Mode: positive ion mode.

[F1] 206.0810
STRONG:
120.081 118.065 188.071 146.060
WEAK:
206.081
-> Ion formula C11H12NO3+; adduct and structure open. May be an in-source fragment. Confidence 1.00. RT 291 s.
Fragment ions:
- 206.081 = C11H12NO3+ (precursor)
- 188.071 = C11H10NO2+ loss of H2O
- 146.060 = C9H8NO+ loss of C2H4O2
- 120.081 = C8H10N+ loss of C3H2O3
- 118.065 = C8H8N+ loss of C3H4O3

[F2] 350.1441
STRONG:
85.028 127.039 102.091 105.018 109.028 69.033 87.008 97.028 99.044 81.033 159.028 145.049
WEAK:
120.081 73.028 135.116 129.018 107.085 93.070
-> Ion formula C14H24NO9+; adduct and structure open. Confidence 0.97. RT 292 s.
Fragment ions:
- 159.028 = C6H7O5+
- 145.049 = C6H9O4+
- 135.116 = C10H15+
- 129.018 = C5H5O4+
- 127.039 = C6H7O3+
- 109.028 = C6H5O2+
- 105.018 = C3H5O4+
- 99.044 = C5H7O2+
- 97.028 = C5H5O2+
- 87.008 = C3H3O3+
- 85.028 = C4H5O2+
- 81.033 = C5H5O+
- 73.028 = C3H5O2+
- 69.033 = C4H5O+

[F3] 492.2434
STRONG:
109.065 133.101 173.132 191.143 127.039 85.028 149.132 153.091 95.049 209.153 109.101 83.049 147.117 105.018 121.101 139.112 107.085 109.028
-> Likely formula C22H34O11 ([M+NH4]+, ion C22H38NO11+). Confidence 0.99. RT 293 s.
Fragment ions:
- 209.153 = C13H21O2+
- 191.143 = C13H19O+
- 173.132 = C13H17+
- 153.091 = C9H13O2+
- 149.132 = C11H17+
- 147.117 = C11H15+
- 139.112 = C9H15O+
- 133.101 = C10H13+
- 127.039 = C6H7O3+
- 121.101 = C9H13+
- 109.101 = C8H13+
- 109.065 = C7H9O+
- 109.028 = C6H5O2+
- 107.085 = C8H11+
- 105.018 = C3H5O4+
- 95.049 = C6H7O+
- 85.028 = C4H5O2+
- 83.049 = C5H7O+

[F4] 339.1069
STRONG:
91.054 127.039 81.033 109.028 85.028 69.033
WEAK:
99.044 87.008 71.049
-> Ion formula C16H19O8+; adduct and structure open. Confidence 1.00. RT 295 s.
Fragment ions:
- 127.039 = C6H7O3+
- 109.028 = C6H5O2+
- 99.044 = C5H7O2+
- 91.054 = C7H7+
- 87.008 = C3H3O3+
- 85.028 = C4H5O2+
- 81.033 = C5H5O+
- 69.033 = C4H5O+

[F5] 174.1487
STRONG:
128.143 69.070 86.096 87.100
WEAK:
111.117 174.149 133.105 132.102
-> Likely formula C9H19NO2 ([M+H]+, ion C9H20NO2+). Confidence 0.99. RT 296 s.
Candidates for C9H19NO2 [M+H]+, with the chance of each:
- 2-Aminononanoic acid, CCCCCCCC(N)C(=O)O 0.19
- 2-Amino-7-methyloctanoic acid, CC(C)CCCCC(N)C(=O)O 0.05
- none of these 0.76
Fragment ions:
- 174.149 = C9H20NO2+ (precursor)
- 128.143 = C8H18N+ loss of CH2O2
- 111.117 = C8H15+ loss of CH5NO2
- 86.096 = C5H12N+ loss of C4H8O2
- 69.070 = C5H9+

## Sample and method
Sample origin: Nicotiana benthamiana
Acquired on: Q Exactive
Sample: genotype: empty vector control
Title: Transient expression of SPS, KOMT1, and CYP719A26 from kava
